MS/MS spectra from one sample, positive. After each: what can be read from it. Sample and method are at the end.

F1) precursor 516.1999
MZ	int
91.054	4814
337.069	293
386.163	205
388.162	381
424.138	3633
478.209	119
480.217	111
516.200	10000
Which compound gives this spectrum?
Unassigned. Retention 292 s.

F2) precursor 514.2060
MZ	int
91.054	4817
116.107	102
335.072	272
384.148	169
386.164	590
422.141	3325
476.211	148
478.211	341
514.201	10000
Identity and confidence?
No confident match or formula. Retention 292 s.

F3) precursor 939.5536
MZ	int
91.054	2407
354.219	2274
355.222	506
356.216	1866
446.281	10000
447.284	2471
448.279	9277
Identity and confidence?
No confident match or formula. Retention 294 s.

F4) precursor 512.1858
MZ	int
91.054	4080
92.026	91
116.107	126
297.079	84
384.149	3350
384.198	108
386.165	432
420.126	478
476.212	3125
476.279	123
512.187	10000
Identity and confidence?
Unassigned. Retention 301 s.

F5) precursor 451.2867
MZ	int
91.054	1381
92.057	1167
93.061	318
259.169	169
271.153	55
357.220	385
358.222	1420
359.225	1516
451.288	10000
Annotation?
Unassigned. Retention 301 s.

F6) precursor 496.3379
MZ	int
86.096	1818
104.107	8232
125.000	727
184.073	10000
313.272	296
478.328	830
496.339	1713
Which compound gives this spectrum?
Fragments are those of a lysophosphatidylcholine. Mass fits LPC 16:0, C24H50NO7P, as [M+H]+. Retention 301 s.
Assigned peaks: m/z 496.339 C24H51NO7P+ (precursor); m/z 478.328 C24H49NO6P+ (H2O lost); m/z 184.073 C5H15NO4P+; m/z 125.000 C2H6O4P+; m/z 104.107 C5H14NO+; m/z 86.096 C5H12N+

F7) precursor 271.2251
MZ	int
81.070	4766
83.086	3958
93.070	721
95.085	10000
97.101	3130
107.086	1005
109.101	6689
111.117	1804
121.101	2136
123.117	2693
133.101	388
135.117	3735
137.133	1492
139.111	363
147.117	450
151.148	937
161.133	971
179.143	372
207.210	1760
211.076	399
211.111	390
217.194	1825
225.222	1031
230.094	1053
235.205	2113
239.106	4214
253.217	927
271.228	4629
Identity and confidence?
C16H31O3+; most likely C16H30O3 as [M+H]+. No structure assigned. Retention 304 s.
Assigned peaks: m/z 271.228 C16H31O3+ (precursor); m/z 253.217 C16H29O2+ (H2O lost); m/z 235.205 C16H27O+ (2 H2O lost); m/z 225.222 C15H29O+ (CH2O2 lost); m/z 217.194 C16H25+ (3 H2O lost); m/z 207.210 C15H27+ (CH2O2 + H2O lost); m/z 151.148 C11H19+ (C5H12O3 lost); m/z 147.117 C11H15+ (C5H16O3 lost); m/z 137.133 C10H17+ (C6H14O3 lost); m/z 135.117 C10H15+ (C6H16O3 lost); m/z 123.117 C9H15+ (C7H16O3 lost); m/z 121.101 C9H13+ (C7H18O3 lost); m/z 111.117 C8H15+ (C8H16O3 lost); m/z 109.101 C8H13+ (C8H18O3 lost); m/z 107.086 C8H11+ (C8H20O3 lost); m/z 97.101 C7H13+ (C9H18O3 lost); m/z 95.085 C7H11+ (C9H20O3 lost); m/z 93.070 C7H9+ (C9H22O3 lost); m/z 83.086 C6H11+ (C10H20O3 lost); m/z 81.070 C6H9+ (C10H22O3 lost)

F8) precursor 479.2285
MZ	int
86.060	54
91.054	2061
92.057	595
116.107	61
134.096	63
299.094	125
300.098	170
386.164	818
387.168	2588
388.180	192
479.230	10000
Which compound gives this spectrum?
Not annotated. Retention 307 s.

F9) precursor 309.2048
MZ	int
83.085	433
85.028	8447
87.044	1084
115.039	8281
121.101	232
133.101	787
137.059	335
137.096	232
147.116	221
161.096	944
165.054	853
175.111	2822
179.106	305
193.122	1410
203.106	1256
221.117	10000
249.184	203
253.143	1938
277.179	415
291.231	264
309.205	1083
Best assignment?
The ion is C18H29O4+. Retention 309 s.
Assigned peaks: m/z 309.205 C18H29O4+ (precursor); m/z 277.179 C17H25O3+ (CH4O lost); m/z 253.143 C14H21O4+ (C4H8 lost); m/z 221.117 C13H17O3+ (C5H12O lost); m/z 193.122 C12H17O2+ (C6H12O2 lost); m/z 175.111 C12H15O+ (C6H14O3 lost); m/z 165.054 C9H9O3+ (C9H20O lost); m/z 161.096 C11H13O+ (C7H16O3 lost); m/z 133.101 C10H13+ (C8H16O4 lost); m/z 115.039 C5H7O3+ (C13H22O lost); m/z 87.044 C4H7O2+; m/z 85.028 C4H5O2+; m/z 83.085 C6H11+

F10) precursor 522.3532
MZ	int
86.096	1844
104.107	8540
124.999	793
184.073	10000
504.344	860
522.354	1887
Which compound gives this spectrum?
Level 3: LPC 18:1 | C26H52NO7P | [M+H]+. Double-bond position and branching are not determined. Retention 310 s.
Assigned peaks: m/z 522.354 C26H53NO7P+ (precursor); m/z 504.344 C26H51NO6P+ (H2O lost); m/z 184.073 C5H15NO4P+; m/z 124.999 C2H6O4P+; m/z 104.107 C5H14NO+; m/z 86.096 C5H12N+

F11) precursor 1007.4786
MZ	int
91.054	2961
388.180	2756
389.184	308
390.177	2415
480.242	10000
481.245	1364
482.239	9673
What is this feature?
Unassigned. Retention 312 s.

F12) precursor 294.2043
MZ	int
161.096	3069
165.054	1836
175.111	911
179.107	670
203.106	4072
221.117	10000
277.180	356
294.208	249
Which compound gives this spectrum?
The ion is C17H28NO3+. Class: Benzene and substituted derivatives. Retention 313 s.
Assigned peaks: m/z 294.208 C17H28NO3+ (precursor); m/z 221.117 C13H17O3+ (C4H11N lost); m/z 179.107 C11H15O2+ (C6H13NO lost); m/z 175.111 C12H15O+ (C5H13NO2 lost); m/z 165.054 C9H9O3+ (C8H19N lost); m/z 161.096 C11H13O+ (C6H15NO2 lost)

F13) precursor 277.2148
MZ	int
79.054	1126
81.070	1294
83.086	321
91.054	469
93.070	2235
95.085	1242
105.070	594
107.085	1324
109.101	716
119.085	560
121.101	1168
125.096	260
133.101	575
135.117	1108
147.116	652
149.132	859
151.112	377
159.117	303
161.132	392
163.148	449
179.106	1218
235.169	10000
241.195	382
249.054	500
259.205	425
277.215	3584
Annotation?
The ion is C18H29O2+. Retention 317 s.
Assigned peaks: m/z 277.215 C18H29O2+ (precursor); m/z 259.205 C18H27O+ (H2O lost); m/z 235.169 C15H23O2+ (C3H6 lost); m/z 179.106 C11H15O2+ (C7H14 lost); m/z 163.148 C12H19+ (C6H10O2 lost); m/z 149.132 C11H17+ (C7H12O2 lost); m/z 147.116 C11H15+ (C7H14O2 lost); m/z 135.117 C10H15+ (C8H14O2 lost); m/z 133.101 C10H13+ (C8H16O2 lost); m/z 121.101 C9H13+ (C9H16O2 lost); m/z 119.085 C9H11+ (C9H18O2 lost); m/z 109.101 C8H13+ (C10H16O2 lost); m/z 107.085 C8H11+ (C10H18O2 lost); m/z 105.070 C8H9+ (C10H20O2 lost); m/z 95.085 C7H11+ (C11H18O2 lost); m/z 93.070 C7H9+ (C11H20O2 lost); m/z 91.054 C7H7+ (C11H22O2 lost); m/z 81.070 C6H9+ (C12H20O2 lost); m/z 79.054 C6H7+ (C12H22O2 lost)

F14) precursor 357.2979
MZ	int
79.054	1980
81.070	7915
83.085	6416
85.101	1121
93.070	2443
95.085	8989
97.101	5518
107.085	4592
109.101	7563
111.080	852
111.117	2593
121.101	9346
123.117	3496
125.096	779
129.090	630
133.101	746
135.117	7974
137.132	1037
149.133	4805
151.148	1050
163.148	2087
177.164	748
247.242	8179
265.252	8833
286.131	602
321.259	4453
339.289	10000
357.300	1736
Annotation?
[M+H]+ of MG 18:1, C21H40O4; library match, given at the level the spectrum supports. Belongs to monoacylglycerol. Retention 318 s.
Assigned peaks: m/z 357.300 C21H41O4+ (precursor); m/z 339.289 C21H39O3+ (H2O lost); m/z 265.252 C18H33O+ (C3H8O3 lost); m/z 247.242 C18H31+ (C3H10O4 lost); m/z 177.164 C13H21+ (C8H20O4 lost); m/z 163.148 C12H19+ (C9H22O4 lost); m/z 151.148 C11H19+; m/z 149.133 C11H17+; m/z 137.132 C10H17+; m/z 135.117 C10H15+; m/z 125.096 C8H13O+; m/z 123.117 C9H15+; m/z 121.101 C9H13+; m/z 111.117 C8H15+; m/z 111.080 C7H11O+; m/z 109.101 C8H13+; m/z 107.085 C8H11+; m/z 97.101 C7H13+; m/z 95.085 C7H11+; m/z 93.070 C7H9+; m/z 85.101 C6H13+; m/z 83.085 C6H11+; m/z 81.070 C6H9+

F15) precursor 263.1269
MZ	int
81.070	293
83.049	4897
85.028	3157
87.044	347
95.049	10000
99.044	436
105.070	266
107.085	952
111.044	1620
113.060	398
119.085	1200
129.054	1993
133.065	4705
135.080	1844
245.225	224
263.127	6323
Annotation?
The ion is C15H19O4+. Retention 332 s.
Assigned peaks: m/z 263.127 C15H19O4+ (precursor); m/z 135.080 C9H11O+ (C6H8O3 lost); m/z 133.065 C9H9O+ (C6H10O3 lost); m/z 129.054 C6H9O3+ (C9H10O lost); m/z 119.085 C9H11+ (C6H8O4 lost); m/z 111.044 C6H7O2+ (C9H12O2 lost); m/z 107.085 C8H11+ (C7H8O4 lost); m/z 99.044 C5H7O2+ (C10H12O2 lost); m/z 95.049 C6H7O+ (C9H12O3 lost); m/z 85.028 C4H5O2+ (C11H14O2 lost); m/z 83.049 C5H7O+ (C10H12O3 lost)

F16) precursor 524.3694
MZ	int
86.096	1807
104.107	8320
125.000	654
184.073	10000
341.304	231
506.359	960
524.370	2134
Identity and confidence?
Fragments are those of a lysophosphatidylcholine. Mass fits LPC 18:0, C26H54NO7P, as [M+H]+. The spectrum gives chain length, not branching or attachment site. Retention 334 s.
Assigned peaks: m/z 524.370 C26H55NO7P+ (precursor); m/z 506.359 C26H53NO6P+ (H2O lost); m/z 184.073 C5H15NO4P+; m/z 125.000 C2H6O4P+; m/z 104.107 C5H14NO+; m/z 86.096 C5H12N+

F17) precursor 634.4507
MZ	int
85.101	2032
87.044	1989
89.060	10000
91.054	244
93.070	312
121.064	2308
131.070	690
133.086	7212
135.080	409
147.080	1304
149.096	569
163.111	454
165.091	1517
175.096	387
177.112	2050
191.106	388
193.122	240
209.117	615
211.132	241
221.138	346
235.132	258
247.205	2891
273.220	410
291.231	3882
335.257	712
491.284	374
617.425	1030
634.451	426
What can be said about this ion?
[M+NH4]+ of Nonoxynol-9 (C33H60O10); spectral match. CCCCCCCCCc1ccc(OCCOCCOCCOCCOCCOCCOCCOCCOCCO)cc1. (Benzenoids / Phenol ethers). Retention 334 s.
Assigned peaks: m/z 634.451 C33H64NO10+ (precursor); m/z 617.425 C33H61O10+ (NH3 lost); m/z 491.284 C24H43O10+ (*c1ccc(OCCOCCOCCOCCOCCOCCOCCOCCOCCO)cc1); m/z 335.257 C21H35O3+ (*CCOCCOCCOc1ccc(CCCCCCCCC)cc1); m/z 291.231 C19H31O2+ (*CCOCCOc1ccc(CCCCCCCCC)cc1); m/z 273.220 C19H29O+; m/z 247.205 C17H27O+ (*CCOc1ccc(CCCCCCCCC)cc1); m/z 221.138 C10H21O5+ (*CCOCCOCCOCCOCCO); m/z 211.132 C12H19O3+; m/z 209.117 C12H17O3+; m/z 193.122 C12H17O2+; m/z 191.106 C12H15O2+; m/z 177.112 C8H17O4+ (*CCOCCOCCOCCO); m/z 175.096 C8H15O4+; m/z 165.091 C10H13O2+; m/z 163.111 C11H15O+; m/z 149.096 C10H13O+; m/z 147.080 C10H11O+; m/z 135.080 C9H11O+; m/z 133.086 C6H13O3+ (*CCOCCOCCO); m/z 131.070 C6H11O3+; m/z 121.064 C8H9O+; m/z 93.070 C7H9+; m/z 91.054 C7H7+ benzyl/tropylium; m/z 89.060 C4H9O2+ (*CCOCCO); m/z 87.044 C4H7O2+; m/z 85.101 C6H13+ (*CCCCCC)

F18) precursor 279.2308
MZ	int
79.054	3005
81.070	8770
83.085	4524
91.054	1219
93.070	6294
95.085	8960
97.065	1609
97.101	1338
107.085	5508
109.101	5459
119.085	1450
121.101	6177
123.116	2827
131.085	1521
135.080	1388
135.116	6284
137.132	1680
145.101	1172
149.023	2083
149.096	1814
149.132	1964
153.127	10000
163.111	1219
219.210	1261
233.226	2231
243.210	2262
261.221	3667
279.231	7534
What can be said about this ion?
The ion is C18H31O2+. Class: Fatty Acyls. Retention 335 s.
Assigned peaks: m/z 279.231 C18H31O2+ (precursor); m/z 261.221 C18H29O+ (H2O lost); m/z 243.210 C18H27+ (2 H2O lost); m/z 233.226 C17H29+ (CH2O2 lost); m/z 219.210 C16H27+ (C2H4O2 lost); m/z 163.111 C11H15O+ (C7H16O lost); m/z 153.127 C10H17O+ (C8H14O lost); m/z 149.132 C11H17+ (C7H14O2 lost); m/z 149.096 C10H13O+ (C8H18O lost); m/z 145.101 C11H13+ (C7H18O2 lost); m/z 137.132 C10H17+ (C8H14O2 lost); m/z 135.116 C10H15+ (C8H16O2 lost); m/z 135.080 C9H11O+ (C9H20O lost); m/z 131.085 C10H11+ (C8H20O2 lost); m/z 123.116 C9H15+ (C9H16O2 lost); m/z 121.101 C9H13+ (C9H18O2 lost); m/z 119.085 C9H11+ (C9H20O2 lost); m/z 109.101 C8H13+ (C10H18O2 lost); m/z 107.085 C8H11+ (C10H20O2 lost); m/z 97.101 C7H13+ (C11H18O2 lost); m/z 97.065 C6H9O+ (C12H22O lost); m/z 95.085 C7H11+ (C11H20O2 lost); m/z 93.070 C7H9+ (C11H22O2 lost); m/z 91.054 C7H7+ (C11H24O2 lost); m/z 83.085 C6H11+ (C12H20O2 lost); m/z 81.070 C6H9+ (C12H22O2 lost); m/z 79.054 C6H7+

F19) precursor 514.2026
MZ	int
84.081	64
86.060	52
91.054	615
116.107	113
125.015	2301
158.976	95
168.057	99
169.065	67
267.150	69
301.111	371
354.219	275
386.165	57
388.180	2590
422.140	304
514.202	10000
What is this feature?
Not annotated. Retention 337 s.

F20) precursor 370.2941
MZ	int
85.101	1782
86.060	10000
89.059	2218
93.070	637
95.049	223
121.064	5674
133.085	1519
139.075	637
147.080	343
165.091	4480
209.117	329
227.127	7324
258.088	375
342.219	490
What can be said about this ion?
The ion is C21H40NO4+. Class: Phenol ethers. Retention 338 s.
Assigned peaks: m/z 227.127 C12H19O4+ (C9H21N lost); m/z 165.091 C10H13O2+; m/z 139.075 C8H11O2+; m/z 121.064 C8H9O+; m/z 93.070 C7H9+; m/z 85.101 C6H13+

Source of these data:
Organism or sample type: Homo sapiens
Instrument: Q Exactive
Study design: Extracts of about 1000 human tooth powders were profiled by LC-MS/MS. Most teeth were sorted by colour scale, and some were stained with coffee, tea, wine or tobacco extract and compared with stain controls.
Material: tooth powder
Method: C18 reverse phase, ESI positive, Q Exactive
Extract: methanol-water (1:1)
Clinical group: no disease reported
Title: phase2 1000 teeth
Keywords: Teeth, Stains
